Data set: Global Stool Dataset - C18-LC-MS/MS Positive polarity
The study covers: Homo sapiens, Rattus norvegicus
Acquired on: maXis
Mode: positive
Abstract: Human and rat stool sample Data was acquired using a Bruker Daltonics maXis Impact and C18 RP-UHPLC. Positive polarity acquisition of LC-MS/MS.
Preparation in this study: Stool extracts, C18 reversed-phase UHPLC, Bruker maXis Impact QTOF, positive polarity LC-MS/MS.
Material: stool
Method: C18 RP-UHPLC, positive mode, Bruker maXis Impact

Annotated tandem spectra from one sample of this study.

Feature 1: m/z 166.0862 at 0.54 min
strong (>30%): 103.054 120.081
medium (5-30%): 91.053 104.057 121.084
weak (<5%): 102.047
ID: Composition C9H12NO2+; not identified further.
Assigned peaks: 120.081 C8H10N+ (CH2O2 lost) | 103.054 C8H7+ (CH5NO2 lost) | 91.053 C7H7+ (C2H5NO2 lost)

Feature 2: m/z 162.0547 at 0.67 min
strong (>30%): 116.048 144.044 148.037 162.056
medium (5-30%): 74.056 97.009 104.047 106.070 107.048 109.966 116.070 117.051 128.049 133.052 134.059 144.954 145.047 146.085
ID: Composition C9H8NO2+; not identified further. Possibly formed in the source.
Assigned peaks: 162.056 C9H8NO2+ precursor | 144.044 C9H6NO+ (H2O lost) | 134.059 C8H8NO+ (CO lost) | 116.048 C8H6N+ (CH2O2 lost) | 107.048 C7H7O+ (C2HNO lost)

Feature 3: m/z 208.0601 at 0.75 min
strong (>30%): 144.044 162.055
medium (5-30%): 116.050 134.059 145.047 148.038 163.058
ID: Likely formula C10H9NO4 ([M+H]+, ion C10H10NO4+).
Possible structures for C10H9NO4 [M+H]+ (probability): 2-(7-hydroxy-2-oxo-1,3-dihydroindol-3-yl)acetic acid, O=C(O)CC1C(=O)Nc2c(O)cccc21 14% | 2-(6-hydroxy-2-oxo-1,3-dihydroindol-3-yl)acetic acid, O=C(O)CC1C(=O)Nc2cc(O)ccc21 5% | 2-(5-hydroxy-2-oxo-1,3-dihydroindol-3-yl)acetic acid, O=C(O)CC1C(=O)Nc2ccc(O)cc21 (in silico) 3% | something else 78%
Assigned peaks: 162.055 C9H8NO2+ (CH2O2 lost) | 148.038 C8H6NO2+ (C2H4O2 lost) | 144.044 C9H6NO+ (CH2O2 + H2O lost) | 134.059 C8H8NO+ (C2H2O3 lost) | 116.050 C8H6N+ (C2H4O4 lost)

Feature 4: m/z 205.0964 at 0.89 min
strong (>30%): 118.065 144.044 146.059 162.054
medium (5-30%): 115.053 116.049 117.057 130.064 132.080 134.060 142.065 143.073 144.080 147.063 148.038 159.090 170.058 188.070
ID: Composition C11H13N2O2+; not identified further.
Assigned peaks: 188.070 C11H10NO2+ (NH3 lost) | 162.054 C9H8NO2+ (C2H5N lost) | 148.038 C8H6NO2+ (C3H7N lost) | 146.059 C9H8NO+ (C2H5NO lost) | 144.080 C10H10N+ (CH3NO2 lost) | 144.044 C9H6NO+ (C2H7NO lost) | 142.065 C10H8N+ (CH5NO2 lost) | 134.060 C8H8NO+ (C3H5NO lost) | 132.080 C9H10N+ (C2H3NO2 lost) | 130.064 C9H8N+ (C2H5NO2 lost) | 118.065 C8H8N+ (C3H5NO2 lost) | 116.049 C8H6N+ (C3H7NO2 lost) | 115.053 C9H7+ (C2H6N2O2 lost)

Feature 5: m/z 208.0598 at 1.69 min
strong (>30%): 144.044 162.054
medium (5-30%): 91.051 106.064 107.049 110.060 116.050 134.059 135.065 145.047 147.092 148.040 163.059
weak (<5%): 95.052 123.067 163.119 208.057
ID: Composition C10H10NO4+; not identified further. Class: Indoles and derivatives.
Assigned peaks: 162.054 C9H8NO2+ (CH2O2 lost) | 148.040 C8H6NO2+ (C2H4O2 lost) | 144.044 C9H6NO+ (CH2O2 + H2O lost) | 134.059 C8H8NO+ (C2H2O3 lost) | 116.050 C8H6N+ (C2H4O4 lost) | 110.060 C6H8NO+ (C4H2O3 lost) | 107.049 C7H7O+ (C3H3NO3 lost) | 106.064 C7H8N+ (C3H2O4 lost)

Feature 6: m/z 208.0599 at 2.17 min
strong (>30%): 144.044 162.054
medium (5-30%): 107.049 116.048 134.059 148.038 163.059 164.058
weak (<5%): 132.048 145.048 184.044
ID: Likely formula C10H9NO4 ([M+H]+, ion C10H10NO4+). Class: Indoles and derivatives.
Possible structures for C10H9NO4 [M+H]+ (probability): 2-(7-hydroxy-2-oxo-1,3-dihydroindol-3-yl)acetic acid, O=C(O)CC1C(=O)Nc2c(O)cccc21 14% | 2-(6-hydroxy-2-oxo-1,3-dihydroindol-3-yl)acetic acid, O=C(O)CC1C(=O)Nc2cc(O)ccc21 5% | 2-(5-hydroxy-2-oxo-1,3-dihydroindol-3-yl)acetic acid, O=C(O)CC1C(=O)Nc2ccc(O)cc21 (in silico) 3% | something else 78%
Assigned peaks: 162.054 C9H8NO2+ (CH2O2 lost) | 148.038 C8H6NO2+ (C2H4O2 lost) | 144.044 C9H6NO+ (CH2O2 + H2O lost) | 134.059 C8H8NO+ (C2H2O3 lost) | 116.048 C8H6N+ (C2H4O4 lost) | 107.049 C7H7O+ (C3H3NO3 lost)

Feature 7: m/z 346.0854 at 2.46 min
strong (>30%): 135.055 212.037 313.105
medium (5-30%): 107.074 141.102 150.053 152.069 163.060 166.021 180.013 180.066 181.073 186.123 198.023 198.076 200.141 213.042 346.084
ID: Likely formula C16H15N3O4S ([M+H]+, ion C16H16N3O4S+).
Possible structures for C16H15N3O4S [M+H]+ (probability): COc1c(C(=O)O)cnc(CSc2nc3ccc(O)cc3[nH]2)c1C (in silico) 19% | something else 81%
Assigned peaks: 346.084 C16H16N3O4S+ precursor | 212.037 C9H10NO3S+ (C7H6N2O lost) | 198.076 C9H12NO4+ (C7H4N2S lost) | 198.023 C8H8NO3S+ (C8H8N2O lost) | 180.066 C9H10NO3+ (C7H6N2OS lost) | 180.013 C8H6NO2S+ (C8H10N2O2 lost) | 152.069 C8H10NO2+ (C8H6N2O2S lost) | 150.053 C8H8NO2+ (C8H8N2O2S lost) | 135.055 C7H7N2O+

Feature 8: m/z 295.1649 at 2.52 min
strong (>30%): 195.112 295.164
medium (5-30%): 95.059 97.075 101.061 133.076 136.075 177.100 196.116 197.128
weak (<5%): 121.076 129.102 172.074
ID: Composition C15H23N2O4+; not identified further.
Assigned peaks: 295.164 C15H23N2O4+ precursor | 197.128 C10H17N2O2+ (C5H6O2 lost) | 195.112 C10H15N2O2+ (C5H8O2 lost) | 177.100 C10H13N2O+ (C5H10O3 lost) | 136.075 C8H10NO+ (C7H13NO3 lost) | 133.076 C8H9N2+ (C7H14O4 lost) | 129.102 C6H13N2O+ (C9H10O3 lost) | 121.076 C7H9N2+ (C8H14O4 lost) | 101.061 C5H9O2+ (C10H14N2O2 lost) | 97.075 C5H9N2+ (C10H14O4 lost) | 95.059 C5H7N2+
